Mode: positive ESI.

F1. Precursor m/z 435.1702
	mass=117.0105, height=11
	mass=147.0210, height=8 (C5H8O3P+)
	mass=159.0212, height=4 (C6H8O3P+)
	mass=165.0316, height=21 (C5H10O4P+)
	mass=183.0414, height=31
	mass=229.0031, height=69 (C5H11O6P2+)
	mass=379.1086, height=12 (C15H25O7P2+ (C4H8 lost))
	mass=417.1598, height=3 (C19H31O6P2+ (H2O lost))
	mass=435.1701, height=100 (precursor)
Ion C19H33O7P2+, likely [M+H]+ of C19H32O7P2; structure open. Class: Benzene and substituted derivatives. Observed at 2.1 min.
Ranked candidates for C19H32O7P2 [M+H]+: CC(C)(C)c1ccc(OP2OCC(CO)(COP(O)O)CO2)c(C(C)(C)C)c1 (in silico) (20%) | something else (80%)

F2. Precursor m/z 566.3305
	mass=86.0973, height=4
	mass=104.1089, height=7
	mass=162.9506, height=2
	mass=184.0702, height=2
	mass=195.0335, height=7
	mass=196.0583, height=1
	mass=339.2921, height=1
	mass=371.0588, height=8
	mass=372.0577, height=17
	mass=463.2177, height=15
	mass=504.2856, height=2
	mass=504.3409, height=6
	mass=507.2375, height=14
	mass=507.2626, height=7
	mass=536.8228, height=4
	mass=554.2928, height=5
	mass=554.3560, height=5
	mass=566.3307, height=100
Not annotated. Observed at 1.9 min.

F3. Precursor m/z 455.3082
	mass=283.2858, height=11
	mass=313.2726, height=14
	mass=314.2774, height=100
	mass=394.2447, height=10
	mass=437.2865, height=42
Unassigned. Observed at 1.8 min.

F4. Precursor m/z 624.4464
	mass=165.0910, height=44 (C10H13O2+)
	mass=431.3899, height=100 (C29H51O2+)
	mass=607.4195, height=14 (C35H59O8+ (NH3 lost))
	mass=624.4484, height=51 (precursor)
Ion C35H62NO8+, likely [M+NH4]+ of C35H58O8; structure open. Observed at 3.2 min.
Ranked candidates for C35H58O8 [M+NH4]+: Cc1c(C)c2c(c(C)c1OC1OC(C(=O)O)C(O)C(O)C1O)CCC(C)(CCCC(C)CCCC(C)CCCC(C)C)O2 (in silico) (23%) | something else (77%)

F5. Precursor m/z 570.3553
	mass=86.0980, height=1
	mass=104.1080, height=7 (C5H14NO+)
	mass=124.9998, height=1 (C2H6O4P+)
	mass=184.0733, height=27 (C5H15NO4P+)
	mass=552.3460, height=12 (C30H51NO6P+ (H2O lost))
	mass=568.5524, height=1
	mass=570.3570, height=100 (precursor)
lysophosphatidylcholine; LPC 22:5; C30H52NO7P; [M+H]+. The chain is known only by its carbons and double bonds. Observed at 1.7 min.

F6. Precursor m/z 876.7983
	mass=575.5030, height=5 (C37H67O4+)
	mass=576.5114, height=7 (C37H68O4+•)
	mass=577.5193, height=54 (C37H69O4+)
	mass=578.5236, height=4
	mass=579.5325, height=7 (C37H71O4+)
	mass=602.5239, height=3
	mass=603.5377, height=33 (C39H71O4+)
	mass=858.5549, height=2
	mass=859.7766, height=3 (C55H103O6+ (NH3 lost))
	mass=876.8036, height=100 (precursor)
Lipid: TG 52:2 (C55H102O6, [M+NH4]+). Sum composition; the individual chains are not resolved. Observed at 2.7 min.

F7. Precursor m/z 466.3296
	mass=155.0105, height=3 (C3H8O5P+)
	mass=294.3176, height=38 (C20H40N+)
	mass=312.3256, height=21 (C20H42NO+)
	mass=392.2889, height=6
	mass=423.2788, height=4
	mass=448.3207, height=16 (C23H47NO5P+ (H2O lost))
	mass=466.3307, height=100 (precursor)
Ion C23H49NO6P+, likely [M+H]+ of C23H48NO6P; structure open. Class: Glycerophospholipids. Observed at 2.9 min.

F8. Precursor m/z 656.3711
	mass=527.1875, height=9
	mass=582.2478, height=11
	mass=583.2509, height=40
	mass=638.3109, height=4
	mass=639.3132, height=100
Unassigned. Observed at 2.7 min.

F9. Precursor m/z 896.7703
	mass=263.2415, height=2
	mass=337.2780, height=2
	mass=599.5043, height=38 (C39H67O4+)
	mass=601.5211, height=3 (C39H69O4+)
	mass=877.7156, height=2
	mass=879.7481, height=14 (C57H99O6+ (NH3 lost))
	mass=896.7702, height=100 (precursor)
Level 3: TG 54:6 | C57H98O6 | [M+NH4]+. Only the total of carbons and double bonds is known. Observed at 3.1 min.

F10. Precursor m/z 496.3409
	mass=86.0989, height=8
	mass=104.1089, height=29
	mass=125.0007, height=13 (C2H6O4P+)
	mass=166.0632, height=5 (C5H13NO3P+)
	mass=184.0742, height=96 (C5H15NO4P+)
	mass=258.1105, height=7 (C8H21NO6P+)
	mass=313.2745, height=15 (C19H37O3+)
	mass=419.2570, height=6 (C21H40O6P+ (C3H11NO lost))
	mass=478.3303, height=66 (C24H49NO6P+ (H2O lost))
	mass=494.7721, height=9
	mass=496.3412, height=100 (precursor)
LPC 16:0, C24H50NO7P, [M+H]+ (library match). Observed at 1.7 min.

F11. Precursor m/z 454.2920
	mass=282.2818, height=7 (C18H36NO+)
	mass=313.2741, height=88 (C19H37O3+)
	mass=393.2406, height=8 (C19H38O6P+ (C2H7NO lost))
	mass=436.2818, height=28 (C21H43NO6P+ (H2O lost))
	mass=454.2945, height=100 (precursor)
LPE 16:0, C21H44NO7P, [M+H]+; lysophosphatidylethanolamine by its class-specific fragments. Observed at 1.8 min.

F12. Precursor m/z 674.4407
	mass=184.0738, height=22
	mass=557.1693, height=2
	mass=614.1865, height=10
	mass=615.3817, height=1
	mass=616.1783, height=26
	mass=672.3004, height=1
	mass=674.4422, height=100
Unassigned. Observed at 2.8 min.

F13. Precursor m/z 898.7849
	mass=599.5065, height=17 (C39H67O4+)
	mass=601.5222, height=33 (C39H69O4+)
	mass=616.1812, height=4
	mass=881.7650, height=11 (C57H101O6+ (NH3 lost))
	mass=898.7883, height=100 (precursor)
triacylglycerol; TG 54:5; C57H100O6; [M+NH4]+. Observed at 2.9 min.

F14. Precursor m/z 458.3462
	mass=89.0635, height=5
	mass=121.0644, height=11 (C8H9O+)
	mass=133.0871, height=9
	mass=165.0925, height=8 (C10H13O2+)
	mass=209.1213, height=9 (C15H15N+•)
	mass=247.2081, height=9 (C17H27O+)
	mass=271.1562, height=6 (C14H23O5+)
	mass=291.2315, height=13
	mass=315.1796, height=50 (C16H27O6+)
	mass=441.3211, height=87 (C25H45O6+ (NH3 lost))
	mass=458.3485, height=100 (precursor)
Ion C25H48NO6+, likely [M+NH4]+ of C25H44O6; structure open. Observed at 1.7 min.
Ranked candidates for C25H44O6 [M+NH4]+: CCCCCCC(C)(C)c1ccc(OCCOCCOCCOCCOCCO)cc1 (50%) | CCCCCCCCCc1ccc(OCCOCCOCCOCCOCCO)cc1 (6%) | CCC(C)CCC(CC)c1ccc(OCCOCCOCCOCCOCCO)cc1 (4%) | CCCCCC(C)(CC)c1ccc(OCCOCCOCCOCCOCCO)cc1 (4%) | something else (36%)

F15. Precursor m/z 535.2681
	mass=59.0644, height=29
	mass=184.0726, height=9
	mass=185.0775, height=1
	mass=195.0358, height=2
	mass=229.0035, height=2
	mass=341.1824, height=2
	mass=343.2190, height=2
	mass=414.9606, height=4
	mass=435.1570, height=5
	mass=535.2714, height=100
Not annotated. Observed at 1.9 min.

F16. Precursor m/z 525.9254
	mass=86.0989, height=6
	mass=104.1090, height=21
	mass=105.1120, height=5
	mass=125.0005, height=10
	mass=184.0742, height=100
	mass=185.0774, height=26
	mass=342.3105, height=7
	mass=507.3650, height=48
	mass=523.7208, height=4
Unknown. Observed at 2.4 min.

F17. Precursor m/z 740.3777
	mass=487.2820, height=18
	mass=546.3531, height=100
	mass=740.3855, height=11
Unknown. Observed at 2.3 min.

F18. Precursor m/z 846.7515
	mass=184.0742, height=3
	mass=263.2367, height=3 (C18H31O+)
	mass=547.4766, height=16 (C35H63O4+)
	mass=548.9188, height=2
	mass=549.4875, height=34 (C35H65O4+)
	mass=573.4847, height=13
	mass=575.5003, height=15
	mass=575.5331, height=3
	mass=577.5162, height=2
	mass=601.5185, height=21 (C39H69O4+)
	mass=661.6091, height=3
	mass=810.5318, height=2
	mass=829.7250, height=5 (C53H97O6+ (NH3 lost))
	mass=846.7562, height=100 (precursor)
Level 3: TG 50:3 | C53H96O6 | [M+NH4]+. Only the total of carbons and double bonds is known. Observed at 3.0 min.

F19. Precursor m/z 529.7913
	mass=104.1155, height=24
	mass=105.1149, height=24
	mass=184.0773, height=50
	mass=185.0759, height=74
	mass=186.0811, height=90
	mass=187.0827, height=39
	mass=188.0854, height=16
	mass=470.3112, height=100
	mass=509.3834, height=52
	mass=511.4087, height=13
Not annotated. Observed at 2.4 min.

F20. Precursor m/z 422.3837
	mass=71.0864, height=6 (C5H11+)
	mass=89.0614, height=5
	mass=116.9675, height=10
	mass=133.0866, height=12
	mass=151.0969, height=37 (C6H15O4+)
	mass=195.0374, height=11
	mass=301.2814, height=7
	mass=319.2861, height=100 (C18H39O4+)
	mass=321.2104, height=10
	mass=405.1128, height=4
	mass=405.3596, height=40 (C23H49O5+ (NH3 lost))
	mass=422.3842, height=11 (precursor)
Ion C23H52NO5+, likely [M+NH4]+ of C23H48O5; structure open. Observed at 2.9 min.

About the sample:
Species named by the depositors: Homo sapiens/Rattus norvegicus
Method: QTOF positive mode
Data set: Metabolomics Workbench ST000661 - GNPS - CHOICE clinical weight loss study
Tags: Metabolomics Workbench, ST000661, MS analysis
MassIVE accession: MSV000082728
